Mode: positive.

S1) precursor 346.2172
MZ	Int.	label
91.0543	88	C7H7+
96.9343	2
105.0693	7	C8H9+
108.0448	8	C6H6NO+
115.0537	3
117.0698	100	C9H9+
127.9098	3
129.0698	35	C10H9+
131.0867	3
169.1926	3
185.9554	3
193.1013	7	C15H13+ (loss of C9H15NO)
207.1164	70	C16H15+ (loss of C8H13NO)
239.8532	2
282.1046	3
Annotation: Ion formula probably C24H28NO+. RT 852 s.

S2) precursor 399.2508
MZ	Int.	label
98.9841	10
101.0598	4
101.0961	14
111.0440	7
124.9997	7	C2H6O4P+
129.0544	5
143.0103	22	C2H8O5P+
199.0726	100	C6H16O5P+
243.0980	4	C8H20O6P+ (loss of C10H20O)
247.0723	4
263.1045	4
296.2944	3
299.1615	20	C12H28O6P+ (loss of C6H12O)
Annotation: [M+H]+ of C18H39O7P. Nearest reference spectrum Tri(butoxyethyl)phosphate, CCCCOCCOP(=O)(OCCOCCCC)OCCOCCCC; the fit is partial, so an isomer is as likely. (Organic acids and derivatives / Organic phosphoric acids and derivatives). RT 581 s.

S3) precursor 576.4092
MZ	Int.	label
100.0759	8
121.0649	28	C8H9O+
128.0706	81
131.0704	6	C6H11O3+
133.0859	100	C6H13O3+
147.0805	14	C10H11O+
149.0956	4
165.0909	39	C10H13O2+
177.1120	27	C8H17O4+
191.1065	6	C12H15O2+
209.1167	14	C12H17O3+
221.1385	5	C10H21O5+
233.1897	44	C16H25O+
259.2052	6	C18H27O+
277.2159	85	C18H29O2+
321.2416	10
447.2573	12	C22H39O9+ (loss of C8H19N)
559.3829	7	C30H55O9+ (loss of NH3)
Annotation: Ion formula C30H58NO9+; adduct and structure open. Likely class: Benzene and substituted derivatives. RT 750 s.

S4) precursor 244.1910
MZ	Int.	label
114.0552	25	C5H8NO2+ (loss of C8H18O)
120.0811	18	C8H10N+ (loss of C5H16O3)
147.0204	35
151.9626	19
180.1724	10
185.0808	37
208.1700	32	C13H22NO+ (loss of 2 H2O)
226.1799	100	C13H24NO2+ (loss of H2O)
227.1837	20
228.0078	21
244.1922	39	precursor
Annotation: Ion formula C13H26NO3+; adduct and structure open. RT 226 s.

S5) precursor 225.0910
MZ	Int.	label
105.0336	100	C7H5O+ (loss of C8H8O)
147.0439	4
197.0958	3
209.0284	4
211.0077	3
225.0907	20	precursor
Annotation: Ion C15H13O2+, likely [M+H]+ of C15H12O2; structure open. RT 565 s.
Structure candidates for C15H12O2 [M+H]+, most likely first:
  Dibenzoylmethane, O=C(CC(=O)c1ccccc1)c1ccccc1 29%
  phenyl-(3-phenyloxiran-2-yl)methanone, O=C(c1ccccc1)C1OC1c1ccccc1 4%
  none of these 67%

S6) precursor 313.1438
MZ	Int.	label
91.0543	100	C7H7+
105.0335	10	C7H5O+
107.0490	7	C7H7O+
111.0443	7	C6H7O2+
117.0698	9	C9H9+ (loss of C10H12O4)
129.0544	4
145.1018	4
149.0231	64	C8H5O3+ (loss of C11H16O)
178.1353	2
183.1013	4
193.1021	5	C15H13+ (loss of C4H8O4)
201.0465	4
207.1153	5
209.0954	8	C15H13O+ (loss of C4H8O3)
213.2521	2
240.9785	2
263.0460	4
295.1473	5
Annotation: Ion formula C19H21O4+; adduct and structure open. Likely class: Benzene and substituted derivatives. RT 688 s.

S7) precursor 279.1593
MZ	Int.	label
91.0545	8	C7H7+ (loss of C9H16O4)
95.0856	36	C7H11+ (loss of C9H12O4)
105.0331	14	C7H5O+ (loss of C9H18O3)
109.1012	25	C8H13+ (loss of C8H10O4)
121.1014	19	C9H13+ (loss of C7H10O4)
123.1166	22	C9H15+ (loss of C7H8O4)
135.1170	12	C10H15+ (loss of C6H8O4)
137.0961	10	C9H13O+ (loss of C7H10O3)
137.1323	8	C10H17+ (loss of C6H6O4)
149.0231	100	C8H5O3+ (loss of C8H18O)
149.1332	12	C11H17+ (loss of C5H6O4)
157.0643	19
161.0594	44	C10H9O2+ (loss of C6H14O2)
220.9171	10
238.9297	9
243.2112	10
261.1757	8
261.2209	24
Annotation: Ion C16H23O4+, likely [M+H]+ of C16H22O4; structure open. RT 615 s.
Structure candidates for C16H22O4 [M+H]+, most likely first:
  Dibutyl phthalate, CCCCOC(=O)c1ccccc1C(=O)OCCCC 20%
  none of these 80%

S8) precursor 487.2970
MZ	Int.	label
319.1090	19	C17H20O4P+ (loss of C12H24)
375.1714	100	C21H28O4P+ (loss of C8H16)
431.1374	13
431.2337	16	C25H36O4P+ (loss of C4H8)
Annotation: Ion C29H44O4P+, likely [M+H]+ of C29H43O4P; structure open. Likely class: Organic phosphoric acids and derivatives. RT 606 s.
Structure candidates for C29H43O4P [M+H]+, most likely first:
  CC(C)(C)c1cc2c(c(C(C)(C)C)c1)OP(=O)(O)Oc1c(cc(C(C)(C)C)cc1C(C)(C)C)C2 33%
  CC(C)(C)c1ccc2c(C(C)(C)C)c1Cc1c(C(C)(C)C)ccc(c1C(C)(C)C)OP(=O)(O)O2 4%
  COP1(=O)Oc2c(cc(C(C)(C)C)cc2C(C)(C)C)-c2cc(C(C)(C)C)cc(C(C)(C)C)c2O1 4%
  CC(C)(C)c1cc2c(c(C(C)(C)C)c1)Cc1c(cc(C(C)(C)C)cc1C(C)(C)C)OP(=O)(O)O2 4%
  none of these 55%

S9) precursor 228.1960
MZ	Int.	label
95.0857	54	C7H11+ (loss of C6H15NO2)
97.1014	19	C7H13+ (loss of C6H13NO2)
109.1013	51	C8H13+ (loss of C5H13NO2)
111.0806	9	C7H11O+ (loss of C6H15NO)
119.0857	14	C9H11+ (loss of C4H15NO2)
123.0805	6	C8H11O+ (loss of C5H15NO)
133.1012	17	C10H13+ (loss of C3H13NO2)
135.1168	8	C10H15+ (loss of C3H11NO2)
137.0963	10
147.1168	11	C11H15+ (loss of C2H11NO2)
149.1323	7	C11H17+ (loss of C2H9NO2)
151.1480	14	C11H19+ (loss of C2H7NO2)
175.1481	100	C13H19+ (loss of 2 H2O + NH3)
193.1586	56	C13H21O+ (loss of H2O + NH3)
204.9683	6
210.1850	58	C13H24NO+ (loss of H2O)
211.1690	25	C13H23O2+ (loss of NH3)
228.1955	57	precursor
Annotation: Ion formula C13H26NO2+; adduct and structure open. Likely class: Fatty Acyls. RT 301 s.

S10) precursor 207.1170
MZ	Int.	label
91.0544	100	C7H7+ (loss of C9H8)
129.0700	51	C10H9+ (loss of C6H6)
207.1166	60	precursor
Annotation: Ion formula C16H15+; adduct and structure open. RT 856 s.

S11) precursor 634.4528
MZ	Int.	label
121.0648	19	C8H9O+
131.0701	6	C6H11O3+
133.0860	100	C6H13O3+
147.0803	13	C10H11O+
149.0958	6	C10H13O+
163.1118	4
165.0909	27	C10H13O2+
167.1064	3
177.1120	22	C8H17O4+
191.1064	4	C12H15O2+
193.1226	4
209.1171	10	C12H17O3+
211.1330	3
247.2055	44	C17H27O+
273.2214	6	C19H29O+
289.2537	3
291.2315	75	C19H31O2+
335.2570	4	C21H35O3+
Annotation: Nonoxynol-9, CCCCCCCCCc1ccc(OCCOCCOCCOCCOCCOCCOCCOCCOCCO)cc1 or a close isomer (C33H60O10, [M+NH4]+). RT 857 s.
Structure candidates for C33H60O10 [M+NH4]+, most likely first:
  Nonoxynol-9, CCCCCCCCCc1ccc(OCCOCCOCCOCCOCCOCCOCCOCCOCCO)cc1 34%
  CCC(C)CC(C)(CC)c1ccc(OCCOCCOCCOCCOCCOCCOCCOCCOCCO)cc1 6%
  CCC(C)CCC(CC)c1ccc(OCCOCCOCCOCCOCCOCCOCCOCCOCCO)cc1 5%
  CCCCCCC(C)(C)c1ccc(OCCOCCOCCOCCOCCOCCOCCOCCOCCO)cc1 4%
  none of these 51%

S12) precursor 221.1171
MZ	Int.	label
105.0337	1
111.0440	1	C6H7O2+ (loss of C7H10O)
115.0543	1	C9H7+ (loss of C4H10O3)
125.0598	2	C7H9O2+ (loss of C6H8O)
133.1012	2	C10H13+ (loss of C3H4O3)
137.0597	12	C8H9O2+ (loss of C5H8O)
143.0491	1	C10H7O+ (loss of C3H10O2)
147.1171	1
151.1117	4	C10H15O+ (loss of C3H2O2)
163.0750	1
165.0546	19	C9H9O3+ (loss of C4H8)
175.1116	3	C12H15O+ (loss of CH2O2)
179.1065	1
193.1011	2
193.1221	21	C12H17O2+ (loss of CO)
203.0852	1
221.1169	100	precursor
Annotation: Ion formula C13H17O3+; adduct and structure open. RT 588 s.

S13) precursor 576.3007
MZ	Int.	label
111.0439	11	C6H7O2+
129.0542	3
133.0860	4
169.0854	16	C9H13O3+
187.0961	100	C9H15O4+
227.1273	24	C12H19O4+
245.1376	2
277.2147	3
373.1853	55	C18H29O8+
413.2159	5	C21H33O8+ (loss of C6H13NO4)
501.2311	4	C24H37O11+ (loss of C3H9NO)
559.2738	66	C27H43O12+ (loss of NH3)
Annotation: Ion C27H46NO12+, likely [M+NH4]+ of C27H42O12; structure open. RT 453 s.

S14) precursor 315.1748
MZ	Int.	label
91.0543	23	C7H7+
117.0699	18	C9H9+ (loss of C14H14O)
167.0854	3
195.1165	100	C15H15+ (loss of C8H8O)
Annotation: Ion formula probably C23H23O+. RT 865 s.

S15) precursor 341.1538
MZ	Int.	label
91.0542	3
105.0336	100	C7H5O+
105.0698	5	C8H9+
147.0804	6	C10H11O+ (loss of C14H10O)
193.1010	3
205.1011	3
217.1004	2
219.1165	6	C17H15+ (loss of C7H6O2)
221.0958	94	C16H13O+ (loss of C8H8O)
247.1116	17	C18H15O+ (loss of C6H6O)
323.1428	3
341.1507	9	precursor
Annotation: Ion formula probably C24H21O2+. RT 747 s.

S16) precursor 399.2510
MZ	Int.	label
98.9841	10	H4O4P+
101.0599	3
101.0961	14	C6H13O+
111.0441	6
124.9998	5	C2H6O4P+
129.0545	4
143.0103	20	C2H8O5P+
199.0726	100	C6H16O5P+
243.0990	3	C8H20O6P+ (loss of C10H20O)
299.1613	23	C12H28O6P+ (loss of C6H12O)
Annotation: C18H39O7P, [M+H]+: Tri(butoxyethyl)phosphate or an isomer (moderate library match). CCCCOCCOP(=O)(OCCOCCCC)OCCOCCCC. RT 514 s.

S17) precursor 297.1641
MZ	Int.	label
91.0543	100	C7H7+
105.0699	4
115.0542	3
117.0699	3
129.0699	12	C10H9+ (loss of C13H12)
141.0698	3
167.0854	10	C13H11+ (loss of C10H10)
181.1009	20	C14H13+ (loss of C9H8)
193.1010	38	C15H13+ (loss of C8H8)
205.1009	48	C16H13+ (loss of C7H8)
219.1165	26	C17H15+ (loss of C6H6)
297.1642	4	precursor
Annotation: Ion formula C23H21+; adduct and structure open. RT 791 s.

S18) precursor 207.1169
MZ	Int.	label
91.0543	11	C7H7+ (loss of C9H8)
129.0698	47	C10H9+ (loss of C6H6)
164.9302	1
165.1130	2
178.0775	4
179.0852	4	C14H11+ (loss of C2H4)
207.1164	100	precursor
Annotation: Ion formula C16H15+; adduct and structure open. RT 617 s.

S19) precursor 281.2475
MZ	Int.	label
95.0856	44	C7H11+ (loss of C11H22O2)
97.1012	33	C7H13+ (loss of C11H20O2)
107.0854	12	C8H11+ (loss of C10H22O2)
109.1012	33	C8H13+ (loss of C10H20O2)
111.1168	13	C8H15+ (loss of C10H18O2)
121.1012	20	C9H13+ (loss of C9H20O2)
123.1169	33	C9H15+ (loss of C9H18O2)
133.1012	14	C10H13+ (loss of C8H20O2)
135.1166	18	C10H15+ (loss of C8H18O2)
137.1324	12	C10H17+ (loss of C8H16O2)
147.1169	12	C11H15+ (loss of C7H18O2)
149.1325	15	C11H17+ (loss of C7H16O2)
161.1323	12
175.1479	11
221.1390	13
245.2261	33	C18H29+ (loss of 2 H2O)
263.2367	37	C18H31O+ (loss of H2O)
281.2469	100	precursor
Annotation: Ion formula C18H33O2+; adduct and structure open. Likely class: Fatty Acyls. RT 841 s.

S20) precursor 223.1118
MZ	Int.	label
91.0543	2	C7H7+ (loss of C9H8O)
105.0336	32	C7H5O+ (loss of C9H10)
117.0700	6	C9H9+ (loss of C7H6O)
121.0648	1
131.0491	1
145.0647	33	C10H9O+ (loss of C6H6)
179.0857	1
190.0776	1
194.1038	1
195.1174	1
203.0854	1
204.0931	1
205.1010	27	C16H13+ (loss of H2O)
223.1115	100	precursor
Annotation: Ion C16H15O+, likely [M+H]+ of C16H14O; structure open. RT 516 s.
Structure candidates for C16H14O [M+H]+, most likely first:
  Dypnone, CC(=CC(=O)c1ccccc1)c1ccccc1 27%
  2-methyl-1,3-diphenylprop-2-en-1-one, CC(=Cc1ccccc1)C(=O)c1ccccc1 4%
  none of these 69%

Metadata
Organism or sample type: Homo sapiens
Instrument: LTQ Orbitrap Velos
Study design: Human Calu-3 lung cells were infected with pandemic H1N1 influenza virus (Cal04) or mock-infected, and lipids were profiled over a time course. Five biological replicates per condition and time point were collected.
Material: cultured lung cells, lipid extract
Strain: Calu-3
Method: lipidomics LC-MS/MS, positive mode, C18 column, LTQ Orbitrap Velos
Treatment: mock infection
Time: 12 h
Extract: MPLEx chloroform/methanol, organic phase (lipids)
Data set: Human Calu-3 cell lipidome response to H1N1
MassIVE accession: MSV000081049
